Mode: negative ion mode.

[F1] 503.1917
{"mz_array": [117.0194,457.1873,313.1812,73.0292,413.1992,369.2091,71.0138,357.1714,55.0185,297.1507], "intensity_array": [1000,866,668,374,213,200,100,91,50,40], "assignment": ["C4H5O4-","C25H29O8- loss of CH2O2","C20H25O3-","C3H5O2-","","","C3H3O2-","C21H25O5-","C3H3O-","C19H21O3-"]}
-> The ion is C26H31O10-.

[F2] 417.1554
{"mz_array": [417.1566,117.0195,355.1552,229.1601,205.0873,373.1630,255.1400,149.0611,315.1604], "intensity_array": [1000,823,722,643,432,369,212,132,130], "assignment": ["precursor","C4H5O4-","C21H23O5- loss of CH2O3","C16H21O-","C12H13O3-","","C17H19O2-","C9H9O2-","C19H23O4-"]}
-> The ion is C22H25O8-.

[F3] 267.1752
{"mz_array": [267.1754,251.1440,211.1491,237.1282,252.1519,195.1181], "intensity_array": [1000,213,111,79,79,39], "assignment": ["precursor","C18H19O- loss of CH4","C16H19- loss of C3H4O","C17H17O- loss of C2H6","C18H20O-•","C15H15- loss of C4H8O"]}
-> The ion is C19H23O-.

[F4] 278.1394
{"mz_array": [278.1396,147.0450,164.0715,85.0168,74.0246], "intensity_array": [1000,242,186,122,101], "assignment": ["precursor","C9H7O2-","C9H10NO2-","","C2H4NO2-"]}
-> C15H20NO4-; most likely C15H21NO4 as [M-H]-. No structure assigned.
Structure candidates for C15H21NO4 [M-H]-, most likely first: 0.15 CC(C)(C)OCC(=O)NC(Cc1ccccc1)C(=O)O; 0.09 CC(C)CC(O)C(=O)NC(Cc1ccccc1)C(=O)O; 0.04 2-[(2-butoxyacetyl)amino]-3-phenylpropanoic acid, CCCCOCC(=O)NC(Cc1ccccc1)C(=O)O; 0.72 none of these

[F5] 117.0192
{"mz_array": [73.0293,71.0137,99.9258], "intensity_array": [1000,269,248], "assignment": ["C3H5O2- loss of CO2","C3H3O2- loss of CH2O2",""]}
-> The ion is C4H5O4-.

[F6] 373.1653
{"mz_array": [373.1648,117.0194,73.0293,273.1498,229.1598,255.1394,71.0137,123.0815,199.1127,285.1848,213.1273,211.1487,355.1521], "intensity_array": [1000,672,336,271,203,99,84,50,49,44,43,40,39], "assignment": ["precursor","C4H5O4-","C3H5O2-","C17H21O3-","C16H21O-","C17H19O2-","C3H3O2-","C8H11O-","C14H15O-","","","C16H19-",""]}
-> The ion is C21H25O6-.

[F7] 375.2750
{"mz_array": [375.2753,73.0293,345.2646,117.0194], "intensity_array": [1000,201,44,44], "assignment": ["precursor","C3H5O2-","C19H37O5- loss of CH2O","C4H5O4-"]}
-> The ion is C20H39O6-.

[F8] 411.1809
{"mz_array": [411.1812,367.1914,323.2017,305.1911,309.1495,161.0972,265.1597,151.0764,87.0086,271.1712,135.0816,113.0245,249.1287,235.1125,189.1286,121.0658,267.1756,349.1805,293.1553,147.0815], "intensity_array": [1000,978,159,123,97,94,72,66,66,61,57,55,55,54,51,48,43,41,40,39], "assignment": ["precursor","C23H27O4- loss of CO2","C22H27O2- loss of C2O4","C22H25O-","C20H21O3-","C11H13O-","C19H21O-","C9H11O2-","C3H3O3-","C18H23O2-","C9H11O-","C5H5O3-","C18H17O-","C17H15O-","C13H17O-","C8H9O-","C19H23O-","C23H25O3- loss of CH2O3","C20H21O2-","C10H11O-"]}
-> The ion is C24H27O6-.

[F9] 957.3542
{"mz_array": [501.1766,502.1796,455.1711,503.1819,456.1744], "intensity_array": [1000,290,171,60,47], "assignment": ["C26H29O10-","","C25H27O8-","",""]}
-> The ion is C51H57O18-. Another ion of the same compound would help confirm this.

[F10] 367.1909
{"mz_array": [367.1913,323.2015,305.1907,308.1779,161.0971,293.1180,265.1596,293.1548,87.0087,309.1492,271.1705,151.0764,235.1127,135.0815,265.1234,249.1284,189.1284,307.1697,173.0608,109.0295,295.2066,121.0659,263.1439,147.0815,267.1754,81.0345,251.1440,275.1440], "intensity_array": [1000,145,87,69,68,62,55,52,51,51,50,48,48,45,37,35,34,34,32,31,31,30,30,30,30,28,28,26], "assignment": ["precursor","C22H27O2- loss of CO2","C22H25O- loss of CH2O3","C21H24O2-•","C11H13O-","C19H17O3- loss of C4H10O","C19H21O-","C20H21O2- loss of C3H6O2","C3H3O3-","C20H21O3- loss of C3H6O","C18H23O2- loss of C5H4O2","C9H11O2-","C17H15O-","C9H11O-","C18H17O2-","C18H17O-","C13H17O-","C21H23O2- loss of C2H4O2","C11H9O2-","C6H5O2-","C21H27O- loss of C2O3","C8H9O-","C19H19O-","C10H11O-","C19H23O-","C5H5O-","C18H19O-","C20H19O- loss of C3H8O3"]}
-> The ion is C23H27O4-.

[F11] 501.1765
{"mz_array": [455.1718,411.1827,367.1917,355.1562,117.0193,311.1641,455.1056,135.0817,265.1595,121.0664,235.1113,161.0978,151.0756,147.0806], "intensity_array": [1000,388,339,173,107,107,70,69,52,47,46,43,42,41], "assignment": ["C25H27O8- loss of CH2O2","","C23H27O4-","","C4H5O4-","","","C9H11O-","C19H21O-","C8H9O-","","C11H13O-","C9H11O2-","C10H11O-"]}
-> The ion is C26H29O10-.

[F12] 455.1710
{"mz_array": [367.1918,411.1816,311.1657,355.1554,455.1716,117.0195,267.1752,323.2022,161.0971,73.0294,265.1602,309.1496,251.1440,135.0818,305.1904,87.0087,235.1131,179.0715,147.0817,121.0662,107.0504,308.1794,189.1293,249.1281,151.0768,71.0135,263.1437,55.0185], "intensity_array": [1000,591,452,413,410,265,197,132,125,111,97,90,88,85,85,79,70,68,65,64,61,60,59,57,54,51,49,48], "assignment": ["C23H27O4- loss of C2O4","C24H27O6- loss of CO2","C20H23O3-","C21H23O5-","precursor","C4H5O4-","C19H23O-","C22H27O2-","C11H13O-","C3H5O2-","C19H21O-","C20H21O3-","C18H19O-","C9H11O-","C22H25O-","C3H3O3-","C17H15O-","C10H11O3-","C10H11O-","C8H9O-","C7H7O-","","C13H17O-","C18H17O-","C9H11O2-","C3H3O2-","C19H19O-","C3H3O-"]}
-> The ion is C25H27O8-. May be an in-source fragment of F9.

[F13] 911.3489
{"mz_array": [455.1714,411.1808,367.1915,355.1557,311.1650,117.0189,161.0970,235.1125], "intensity_array": [1000,675,447,226,132,101,48,43], "assignment": ["C25H27O8-","C24H27O6-","C23H27O4-","C21H23O5-","C20H23O3-","C4H5O4-","C11H13O-","C17H15O-"]}
-> The ion is C50H55O16-.

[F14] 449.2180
{"mz_array": [449.2177,87.0087,59.0135,75.0086,389.1966,431.2078,329.1756,57.0342,357.1700,413.1967,227.1446,159.0816], "intensity_array": [1000,816,799,207,198,130,127,92,79,51,47,46], "assignment": ["precursor","C3H3O3-","C2H3O2-","C2H3O3-","C22H29O6- loss of C2H4O2","C24H31O7- loss of H2O","C20H25O4-","C3H5O-","C21H25O5- loss of C3H8O3","C24H29O6- loss of 2 H2O","C16H19O-","C11H11O-"]}
-> The ion is C24H33O8-.

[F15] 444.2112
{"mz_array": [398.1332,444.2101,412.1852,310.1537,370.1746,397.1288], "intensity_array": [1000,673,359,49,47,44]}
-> Unassigned.

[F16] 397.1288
{"mz_array": [397.1297,175.0765,173.0609,309.1498,157.0659,253.1235,172.0531,158.0373,119.0503,159.0452,237.0921,291.1393,261.0926,187.0767,113.0244,263.1440,145.0294,251.1078,275.1082,276.1158,297.1132,165.0559,135.0815,279.1039,353.1349,293.1180,121.0660,248.1210], "intensity_array": [1000,211,75,68,47,43,39,31,28,26,24,24,23,23,22,21,21,21,19,19,18,18,17,16,15,15,15,15], "assignment": ["precursor","C11H11O2-","C11H9O2-","C20H21O3- loss of C2O4","C11H9O-","C17H17O2-","C11H8O2-•","C10H6O2-•","C8H7O-","C10H7O2-","C16H13O2-","C20H19O2-","C18H13O2-","C12H11O2-","C5H5O3-","C19H19O-","C9H5O2-","C17H15O2-","C19H15O2-","","C18H17O4-","C9H9O3-","C9H11O-","","","C19H17O3-","C8H9O-",""]}
-> The ion is C22H21O7-.

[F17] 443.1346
{"mz_array": [443.1346,397.1288,398.1324], "intensity_array": [1000,259,58], "assignment": ["precursor","C22H21O7- loss of CH2O2",""]}
-> The ion is C23H23O9-.

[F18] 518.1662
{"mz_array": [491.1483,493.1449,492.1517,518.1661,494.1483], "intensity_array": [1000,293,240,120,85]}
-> Unknown.

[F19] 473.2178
{"mz_array": [431.2076,473.2234,293.1907,75.0086,59.0135,413.1972,309.1859,117.0194,337.1816,281.1905,329.1762,351.1970,399.1818,397.2028,65.0030,445.2242,355.1919,343.1914,371.1870,369.2097,429.1868,107.0502,73.0293,385.2027], "intensity_array": [1000,487,198,160,152,137,108,96,86,77,77,75,71,68,63,63,61,58,57,51,49,48,45,42], "assignment": ["C24H31O7- loss of C2H2O","precursor","C21H25O-","C2H3O3-","C2H3O2-","C24H29O6- loss of C2H4O2","C21H25O2-","C4H5O4-","C22H25O3-","C20H25O-","C20H25O4-","C23H27O3-","C23H27O6- loss of C3H6O2","C24H29O5- loss of C2H4O3","C4HO-","C25H33O7- loss of CO","C22H27O4-","C21H27O4-","C22H27O5-","","","C7H7O-","C3H5O2-","C23H29O5- loss of C3H4O3"]}
-> The ion is C26H33O8-.

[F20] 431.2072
{"mz_array": [431.2080,65.0030,293.1911,75.0086,309.1864,399.1808,337.1821,369.2086,281.1911,355.1922,107.0502,371.1864,305.1765,343.1919,243.1759,297.1859,123.0452,97.0296,277.1604,159.0820,413.1977,83.0502,327.1973,325.1815,279.1755,265.1597,293.1553,95.0501], "intensity_array": [1000,86,76,57,46,38,37,35,32,26,23,23,22,22,22,15,13,12,12,11,11,10,10,9,9,9,8,8], "assignment": ["precursor","C4HO-","C21H25O-","C2H3O3-","C21H25O2-","C23H27O6- loss of CH4O","","","C20H25O-","C22H27O4- loss of C2H4O3","C7H7O-","C22H27O5- loss of C2H4O2","C18H25O4-","C21H27O4- loss of C3H4O3","C17H23O-","C20H25O2-","C7H7O2-","C5H5O2-","C20H21O-","C11H11O-","C24H29O6- loss of H2O","C5H7O-","C21H27O3-","C21H25O3-","C20H23O-","C19H21O-","C20H21O2-","C6H7O-"]}
-> The ion is C24H31O7-.

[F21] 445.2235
{"mz_array": [413.1970,399.1357,445.2219,113.0245,72.9929,369.2075], "intensity_array": [1000,859,726,205,179,163], "assignment": ["C24H29O6- loss of CH4O","","precursor","C5H5O3-","C2HO3-","C23H29O4- loss of C2H4O3"]}
-> C25H33O7-; most likely C25H34O7 as [M-H]-. No structure assigned.
Structure candidates for C25H34O7 [M-H]-, most likely first: 0.06 Atranone U, COC1(C)OC2C(C)=CCC3=C(C(C)C)C(O)C(=O)OC3(C)CCC(C)=C3OC(=O)C1C32; 0.04 C=C1C2CCC3(C)C(C(C)=O)OC(=O)CC13OC1CC(=O)C(C)(C)C(CC(=O)OC)C12C; 0.04 COC(=O)CCC1(O)CCC2C3C(C(=O)OC)C=C4CC(=O)CCC4(C)C34OC4CC21C; 0.86 none of these

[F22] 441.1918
{"mz_array": [395.1868,113.0245,441.1924,423.1822,365.1398,321.1508,85.0295,397.2028,307.0975,379.1501,69.0343], "intensity_array": [1000,649,500,272,101,66,53,52,45,45,41], "assignment": ["C24H27O5- loss of CH2O2","C5H5O3-","precursor","C25H27O6- loss of H2O","C22H21O5- loss of C3H8O2","","C4H5O2-","C24H29O5- loss of CO2","C19H15O4-","","C4H5O-"]}
-> The ion is C25H29O7-.
